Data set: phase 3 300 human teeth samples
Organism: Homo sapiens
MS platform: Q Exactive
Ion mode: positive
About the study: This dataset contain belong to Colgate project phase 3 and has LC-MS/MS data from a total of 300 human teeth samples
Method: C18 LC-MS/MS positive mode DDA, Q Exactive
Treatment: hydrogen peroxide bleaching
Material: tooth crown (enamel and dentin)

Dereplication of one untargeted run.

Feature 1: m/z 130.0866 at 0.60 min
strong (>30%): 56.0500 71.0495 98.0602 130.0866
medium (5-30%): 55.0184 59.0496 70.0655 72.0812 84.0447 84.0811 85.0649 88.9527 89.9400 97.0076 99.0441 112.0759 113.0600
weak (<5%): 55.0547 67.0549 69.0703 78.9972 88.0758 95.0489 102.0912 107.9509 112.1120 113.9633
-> Composition C6H12NO2+; not identified further.
Fragment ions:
130.0866 = C6H12NO2+ precursor
113.0600 = C6H9O2+ loss of NH3
112.0759 = C6H10NO+ loss of H2O
102.0912 = C5H12NO+ loss of CO
99.0441 = C5H7O2+ loss of CH5N
98.0602 = C5H8NO+ loss of CH4O
88.0758 = C4H10NO+ loss of C2H2O
85.0649 = C5H9O+ loss of CH3NO
84.0811 = C5H10N+ loss of CH2O2
84.0447 = C4H6NO+ loss of C2H6O
72.0812 = C4H10N+ loss of C2H2O2
71.0495 = C4H7O+ loss of C2H5NO
70.0655 = C4H8N+ loss of C2H4O2
69.0703 = C5H9+ loss of CH3NO2
59.0496 = C3H7O+ loss of C3H5NO
56.0500 = C3H6N+ loss of C3H6O2
55.0547 = C4H7+ loss of C2H5NO2
55.0184 = C3H3O+ loss of C3H9NO

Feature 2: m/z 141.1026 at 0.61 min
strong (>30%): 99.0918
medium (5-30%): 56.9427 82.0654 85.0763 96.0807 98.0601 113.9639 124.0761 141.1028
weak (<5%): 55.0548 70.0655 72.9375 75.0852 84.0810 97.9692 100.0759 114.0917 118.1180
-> Composition C7H13N2O+; not identified further. May be an in-source fragment.
Fragment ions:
141.1028 = C7H13N2O+ precursor
124.0761 = C7H10NO+ loss of NH3
100.0759 = C5H10NO+ loss of C2H3N
99.0918 = C5H11N2+ loss of C2H2O
98.0601 = C5H8NO+ loss of C2H5N
96.0807 = C6H10N+ loss of CH3NO
85.0763 = C4H9N2+ loss of C3H4O
82.0654 = C5H8N+ loss of C2H5NO

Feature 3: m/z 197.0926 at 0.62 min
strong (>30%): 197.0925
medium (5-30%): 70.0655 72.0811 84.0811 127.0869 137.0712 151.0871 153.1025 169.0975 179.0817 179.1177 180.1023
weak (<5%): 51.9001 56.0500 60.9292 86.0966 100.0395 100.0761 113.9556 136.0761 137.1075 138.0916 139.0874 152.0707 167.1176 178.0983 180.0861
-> Composition C9H13N2O3+; not identified further.
Fragment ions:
197.0925 = C9H13N2O3+ precursor
179.0817 = C9H11N2O2+ loss of H2O
169.0975 = C8H13N2O2+ loss of CO
153.1025 = C8H13N2O+ loss of CO2
152.0707 = C8H10NO2+ loss of CH3NO
151.0871 = C8H11N2O+ loss of CH2O2
139.0874 = C7H11N2O+ loss of C2H2O2
138.0916 = C8H12NO+ loss of CHNO2
137.0712 = C7H9N2O+ loss of C2H4O2
136.0761 = C8H10NO+ loss of CH3NO2
127.0869 = C6H11N2O+ loss of C3H2O2
100.0761 = C5H10NO+ loss of C4H3NO2
100.0395 = C4H6NO2+ loss of C5H7NO
84.0811 = C5H10N+
72.0811 = C4H10N+
70.0655 = C4H8N+
56.0500 = C3H6N+

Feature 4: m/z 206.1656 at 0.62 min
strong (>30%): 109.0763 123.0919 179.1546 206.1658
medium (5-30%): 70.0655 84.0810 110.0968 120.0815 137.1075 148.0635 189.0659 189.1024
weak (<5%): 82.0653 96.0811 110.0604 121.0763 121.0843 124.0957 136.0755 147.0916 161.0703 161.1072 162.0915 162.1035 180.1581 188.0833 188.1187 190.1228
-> Composition C12H20N3+; not identified further.
Fragment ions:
206.1658 = C12H20N3+ precursor
179.1546 = C11H19N2+ loss of HCN
161.1072 = C10H13N2+ loss of C2H7N
137.1075 = C8H13N2+ loss of C4H7N
123.0919 = C7H11N2+ loss of C5H9N
120.0815 = C8H10N+ loss of C4H10N2
110.0968 = C7H12N+ loss of C5H8N2
109.0763 = C6H9N2+ loss of C6H11N
84.0810 = C5H10N+
70.0655 = C4H8N+

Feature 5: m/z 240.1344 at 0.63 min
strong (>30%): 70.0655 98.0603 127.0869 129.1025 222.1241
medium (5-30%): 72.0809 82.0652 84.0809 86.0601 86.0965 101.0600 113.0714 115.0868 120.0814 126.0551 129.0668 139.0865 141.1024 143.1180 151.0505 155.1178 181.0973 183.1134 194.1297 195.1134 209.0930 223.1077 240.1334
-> C11H18N3O3+; most likely C11H17N3O3 as [M+H]+. No structure assigned. Class: Carboxylic acids and derivatives.
Fragment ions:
240.1334 = C11H18N3O3+ precursor
223.1077 = C11H15N2O3+ loss of NH3
222.1241 = C11H16N3O2+ loss of H2O
209.0930 = C10H13N2O3+ loss of CH5N
195.1134 = C10H15N2O2+ loss of CH3NO
194.1297 = C10H16N3O+ loss of CH2O2
183.1134 = C9H15N2O2+ loss of C2H3NO
181.0973 = C9H13N2O2+ loss of C2H5NO
155.1178 = C8H15N2O+ loss of C3H3NO2
151.0505 = C7H7N2O2+ loss of C4H11NO
143.1180 = C7H15N2O+ loss of C4H3NO2
141.1024 = C7H13N2O+ loss of C4H5NO2
139.0865 = C7H11N2O+
129.1025 = C6H13N2O+
129.0668 = C5H9N2O2+
127.0869 = C6H11N2O+
126.0551 = C6H8NO2+
120.0814 = C8H10N+
115.0868 = C5H11N2O+
113.0714 = C5H9N2O+
101.0600 = C5H9O2+
98.0603 = C5H8NO+
86.0965 = C5H12N+
86.0601 = C4H8NO+
84.0809 = C5H10N+
82.0652 = C5H8N+
72.0809 = C4H10N+
70.0655 = C4H8N+

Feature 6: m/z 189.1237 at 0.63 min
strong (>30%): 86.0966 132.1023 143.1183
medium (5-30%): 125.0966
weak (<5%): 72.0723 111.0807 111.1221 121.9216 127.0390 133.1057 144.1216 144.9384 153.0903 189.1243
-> C8H17N2O3+; most likely C8H16N2O3 as [M+H]+. No structure assigned. Class: Carboxylic acids and derivatives.
Ranked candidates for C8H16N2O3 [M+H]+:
15% Gly-Ile, CCC(C)C(NC(=O)CN)C(=O)O
12% Gly-Leu, CC(C)CC(NC(=O)CN)C(=O)O
73% none of these
Fragment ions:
189.1243 = C8H17N2O3+ precursor
143.1183 = C7H15N2O+ loss of CH2O2
132.1023 = C6H14NO2+ loss of C2H3NO
111.0807 = C7H11O+ loss of CH6N2O2
86.0966 = C5H12N+

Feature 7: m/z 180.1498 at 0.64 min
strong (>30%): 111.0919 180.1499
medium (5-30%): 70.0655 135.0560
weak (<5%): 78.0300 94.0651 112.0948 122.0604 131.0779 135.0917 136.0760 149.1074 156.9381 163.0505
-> Composition C10H18N3+; not identified further.
Fragment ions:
180.1499 = C10H18N3+ precursor
111.0919 = C6H11N2+ loss of C4H7N
70.0655 = C4H8N+

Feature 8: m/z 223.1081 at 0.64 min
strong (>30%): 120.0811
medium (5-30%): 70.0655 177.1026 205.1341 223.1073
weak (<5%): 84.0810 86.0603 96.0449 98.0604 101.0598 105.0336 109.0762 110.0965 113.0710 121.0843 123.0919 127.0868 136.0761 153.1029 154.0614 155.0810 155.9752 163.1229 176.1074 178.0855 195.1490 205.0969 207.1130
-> C11H15N2O3+; most likely C11H14N2O3 as [M+H]+. No structure assigned. Class: Carboxylic acids and derivatives.
Fragment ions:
223.1073 = C11H15N2O3+ precursor
205.0969 = C11H13N2O2+ loss of H2O
177.1026 = C10H13N2O+ loss of CH2O2
123.0919 = C7H11N2+
120.0811 = C8H10N+
110.0965 = C7H12N+
70.0655 = C4H8N+

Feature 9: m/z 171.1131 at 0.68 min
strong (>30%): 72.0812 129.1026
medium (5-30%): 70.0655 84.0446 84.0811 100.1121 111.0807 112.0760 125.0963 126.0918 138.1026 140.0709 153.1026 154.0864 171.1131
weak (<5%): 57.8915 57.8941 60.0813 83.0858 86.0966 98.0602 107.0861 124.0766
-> Composition C8H15N2O2+; not identified further.
Fragment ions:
171.1131 = C8H15N2O2+ precursor
154.0864 = C8H12NO2+ loss of NH3
153.1026 = C8H13N2O+ loss of H2O
140.0709 = C7H10NO2+ loss of CH5N
129.1026 = C6H13N2O+ loss of C2H2O
126.0918 = C7H12NO+ loss of CH3NO
112.0760 = C6H10NO+ loss of C2H5NO
111.0807 = C7H11O+ loss of CH4N2O
100.1121 = C6H14N+ loss of C2HNO2
84.0811 = C5H10N+ loss of C3H5NO2
84.0446 = C4H6NO+ loss of C4H9NO
72.0812 = C4H10N+ loss of C4H5NO2
70.0655 = C4H8N+

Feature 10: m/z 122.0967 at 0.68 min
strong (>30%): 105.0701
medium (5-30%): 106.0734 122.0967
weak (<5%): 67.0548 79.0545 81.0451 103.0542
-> Composition C8H12N+; not identified further. Class: Benzene and substituted derivatives.
Fragment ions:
122.0967 = C8H12N+ precursor
105.0701 = C8H9+ loss of NH3

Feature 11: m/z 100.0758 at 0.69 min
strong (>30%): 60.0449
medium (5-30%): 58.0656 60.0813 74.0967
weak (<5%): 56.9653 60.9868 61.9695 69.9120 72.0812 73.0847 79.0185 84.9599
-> Composition C5H10NO+; not identified further.
Fragment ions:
60.0449 = C2H6NO+ loss of C3H4
58.0656 = C3H8N+ loss of C2H2O

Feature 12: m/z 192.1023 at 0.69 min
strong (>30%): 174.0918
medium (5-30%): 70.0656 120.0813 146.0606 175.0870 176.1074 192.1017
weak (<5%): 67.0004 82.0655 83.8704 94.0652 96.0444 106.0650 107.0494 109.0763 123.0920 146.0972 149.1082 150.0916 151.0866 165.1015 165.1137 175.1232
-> Composition C11H14NO2+; not identified further.
Fragment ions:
192.1017 = C11H14NO2+ precursor
174.0918 = C11H12NO+ loss of H2O
146.0606 = C9H8NO+ loss of C2H6O
120.0813 = C8H10N+ loss of C3H4O2
70.0656 = C4H8N+

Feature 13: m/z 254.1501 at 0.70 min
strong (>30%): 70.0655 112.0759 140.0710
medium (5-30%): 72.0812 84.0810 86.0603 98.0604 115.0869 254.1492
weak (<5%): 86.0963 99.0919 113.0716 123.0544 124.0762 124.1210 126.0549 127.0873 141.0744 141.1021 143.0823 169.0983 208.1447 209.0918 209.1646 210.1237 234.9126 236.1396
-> C12H20N3O3+; most likely C12H19N3O3 as [M+H]+. No structure assigned. Class: Carboxylic acids and derivatives.
Ranked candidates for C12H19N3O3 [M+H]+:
49% CC(=O)N1CCCC1C(=O)N1CCCC1C(N)=O
3% CC=C(NC(=O)C1CCCN1C(C)=O)C(=O)NC
48% none of these
Fragment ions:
254.1492 = C12H20N3O3+ precursor
210.1237 = C10H16N3O2+ loss of C2H4O
208.1447 = C11H18N3O+ loss of CH2O2
140.0710 = C7H10NO2+
124.0762 = C7H10NO+
115.0869 = C5H11N2O+
113.0716 = C5H9N2O+
112.0759 = C6H10NO+
98.0604 = C5H8NO+
86.0603 = C4H8NO+
84.0810 = C5H10N+
72.0812 = C4H10N+
70.0655 = C4H8N+

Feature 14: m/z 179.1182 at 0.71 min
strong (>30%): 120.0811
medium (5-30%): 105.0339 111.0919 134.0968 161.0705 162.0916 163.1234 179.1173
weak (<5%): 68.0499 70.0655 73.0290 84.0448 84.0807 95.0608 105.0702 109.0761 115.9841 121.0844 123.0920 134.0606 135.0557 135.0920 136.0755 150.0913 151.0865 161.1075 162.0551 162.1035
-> Composition C10H15N2O+; not identified further.
Fragment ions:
179.1173 = C10H15N2O+ precursor
162.0916 = C10H12NO+ loss of NH3
135.0557 = C7H7N2O+ loss of C3H8
134.0968 = C9H12N+ loss of CH3NO
120.0811 = C8H10N+ loss of C2H5NO
111.0919 = C6H11N2+ loss of C4H4O
105.0339 = C7H5O+ loss of C3H10N2

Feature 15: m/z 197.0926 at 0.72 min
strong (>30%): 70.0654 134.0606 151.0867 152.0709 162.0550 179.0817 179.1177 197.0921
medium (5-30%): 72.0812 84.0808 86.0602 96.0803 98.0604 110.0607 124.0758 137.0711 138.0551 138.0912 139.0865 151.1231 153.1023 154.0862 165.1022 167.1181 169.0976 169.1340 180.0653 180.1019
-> Composition C9H13N2O3+; not identified further.
Fragment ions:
197.0921 = C9H13N2O3+ precursor
180.0653 = C9H10NO3+ loss of NH3
179.0817 = C9H11N2O2+ loss of H2O
169.0976 = C8H13N2O2+ loss of CO
162.0550 = C9H8NO2+ loss of H2O + NH3
154.0862 = C8H12NO2+ loss of HNCO
153.1023 = C8H13N2O+ loss of CO2
152.0709 = C8H10NO2+ loss of CH3NO
151.0867 = C8H11N2O+ loss of CH2O2
139.0865 = C7H11N2O+ loss of C2H2O2
138.0912 = C8H12NO+ loss of CHNO2
138.0551 = C7H8NO2+ loss of C2H5NO
137.0711 = C7H9N2O+ loss of C2H4O2
134.0606 = C8H8NO+ loss of CH5NO2
124.0758 = C7H10NO+ loss of C2H3NO2
110.0607 = C6H8NO+ loss of C3H5NO2
98.0604 = C5H8NO+ loss of C4H5NO2
96.0803 = C6H10N+
86.0602 = C4H8NO+
84.0808 = C5H10N+
72.0812 = C4H10N+
70.0654 = C4H8N+

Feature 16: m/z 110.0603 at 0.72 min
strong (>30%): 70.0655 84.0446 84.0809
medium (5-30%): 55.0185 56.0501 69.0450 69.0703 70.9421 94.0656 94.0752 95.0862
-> Composition C6H8NO+; not identified further.
Fragment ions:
84.0446 = C4H6NO+ loss of C2H2
56.0501 = C3H6N+ loss of C3H2O
55.0185 = C3H3O+ loss of C3H5N

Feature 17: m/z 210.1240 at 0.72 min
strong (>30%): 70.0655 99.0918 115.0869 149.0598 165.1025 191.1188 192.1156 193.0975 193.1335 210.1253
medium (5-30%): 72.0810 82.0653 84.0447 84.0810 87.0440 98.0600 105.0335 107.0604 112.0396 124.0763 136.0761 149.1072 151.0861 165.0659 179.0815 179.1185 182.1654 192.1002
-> Composition C10H16N3O2+; not identified further.
Fragment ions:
210.1253 = C10H16N3O2+ precursor
193.0975 = C10H13N2O2+ loss of NH3
179.0815 = C9H11N2O2+ loss of CH5N
165.1025 = C9H13N2O+ loss of CH3NO
165.0659 = C8H9N2O2+ loss of C2H7N
151.0861 = C8H11N2O+ loss of C2H5NO
149.1072 = C9H13N2+ loss of CH3NO2
149.0598 = C9H9O2+ loss of CH7N3
136.0761 = C8H10NO+ loss of C2H6N2O
124.0763 = C7H10NO+ loss of C3H6N2O
115.0869 = C5H11N2O+ loss of C5H5NO
112.0396 = C5H6NO2+ loss of C5H10N2
107.0604 = C6H7N2+
105.0335 = C7H5O+
99.0918 = C5H11N2+
98.0600 = C5H8NO+
87.0440 = C4H7O2+
84.0810 = C5H10N+
84.0447 = C4H6NO+
82.0653 = C5H8N+
72.0810 = C4H10N+
70.0655 = C4H8N+

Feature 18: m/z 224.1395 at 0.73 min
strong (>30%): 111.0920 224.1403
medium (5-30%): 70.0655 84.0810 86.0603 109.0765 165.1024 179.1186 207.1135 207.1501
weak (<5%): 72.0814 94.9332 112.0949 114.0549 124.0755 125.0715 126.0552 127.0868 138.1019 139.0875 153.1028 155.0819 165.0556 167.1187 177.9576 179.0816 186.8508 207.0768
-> Composition C11H18N3O2+; not identified further.
Fragment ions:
224.1403 = C11H18N3O2+ precursor
207.1135 = C11H15N2O2+ loss of NH3
179.1186 = C10H15N2O+ loss of CH3NO
165.1024 = C9H13N2O+ loss of C2H5NO
139.0875 = C7H11N2O+ loss of C4H7NO
126.0552 = C6H8NO2+ loss of C5H10N2
111.0920 = C6H11N2+
109.0765 = C6H9N2+
86.0603 = C4H8NO+
84.0810 = C5H10N+
70.0655 = C4H8N+

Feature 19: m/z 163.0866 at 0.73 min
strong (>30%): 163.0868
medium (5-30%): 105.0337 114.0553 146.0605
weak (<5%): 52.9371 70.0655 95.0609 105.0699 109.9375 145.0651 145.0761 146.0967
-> Composition C9H11N2O+; not identified further.
Fragment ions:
163.0868 = C9H11N2O+ precursor
146.0605 = C9H8NO+ loss of NH3
145.0761 = C9H9N2+ loss of H2O
105.0699 = C8H9+ loss of CH2N2O
105.0337 = C7H5O+ loss of C2H6N2
95.0609 = C5H7N2+ loss of C4H4O
70.0655 = C4H8N+ loss of C5H3NO

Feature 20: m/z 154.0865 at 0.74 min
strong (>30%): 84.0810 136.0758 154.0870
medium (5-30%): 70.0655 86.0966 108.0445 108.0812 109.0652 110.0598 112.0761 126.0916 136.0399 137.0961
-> Composition C8H12NO2+; not identified further.
Fragment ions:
154.0870 = C8H12NO2+ precursor
136.0758 = C8H10NO+ loss of H2O
126.0916 = C7H12NO+ loss of CO
112.0761 = C6H10NO+ loss of C2H2O
110.0598 = C6H8NO+ loss of C2H4O
109.0652 = C7H9O+ loss of CH3NO
108.0812 = C7H10N+ loss of CH2O2
108.0445 = C6H6NO+ loss of C2H6O
84.0810 = C5H10N+ loss of C3H2O2
70.0655 = C4H8N+ loss of C4H4O2

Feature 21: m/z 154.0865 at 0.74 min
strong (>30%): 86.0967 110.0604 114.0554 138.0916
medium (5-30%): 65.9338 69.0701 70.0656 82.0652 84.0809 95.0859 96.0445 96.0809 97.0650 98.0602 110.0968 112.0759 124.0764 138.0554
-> Best ion formula, uncertain: C8H12NO2+.
Fragment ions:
138.0554 = C7H8NO2+ loss of CH4
124.0764 = C7H10NO+ loss of CH2O
114.0554 = C5H8NO2+ loss of C3H4
112.0759 = C6H10NO+ loss of C2H2O
110.0968 = C7H12N+ loss of CO2
110.0604 = C6H8NO+ loss of C2H4O
98.0602 = C5H8NO+ loss of C3H4O
97.0650 = C6H9O+ loss of C2H3NO
96.0809 = C6H10N+ loss of C2H2O2
96.0445 = C5H6NO+ loss of C3H6O
95.0859 = C7H11+ loss of CHNO2
84.0809 = C5H10N+ loss of C3H2O2
82.0652 = C5H8N+ loss of C3H4O2
70.0656 = C4H8N+ loss of C4H4O2
69.0701 = C5H9+ loss of C3H3NO2

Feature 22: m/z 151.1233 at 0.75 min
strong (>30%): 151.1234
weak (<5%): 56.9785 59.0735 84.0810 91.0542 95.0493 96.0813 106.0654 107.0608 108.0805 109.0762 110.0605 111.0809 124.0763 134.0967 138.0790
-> Composition C9H15N2+; not identified further.
Fragment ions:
151.1234 = C9H15N2+ precursor
134.0967 = C9H12N+ loss of NH3
109.0762 = C6H9N2+ loss of C3H6
108.0805 = C7H10N+ loss of C2H5N
107.0608 = C6H7N2+ loss of C3H8
106.0654 = C7H8N+ loss of C2H7N
96.0813 = C6H10N+ loss of C3H5N
91.0542 = C7H7+ loss of C2H8N2
84.0810 = C5H10N+ loss of C4H5N
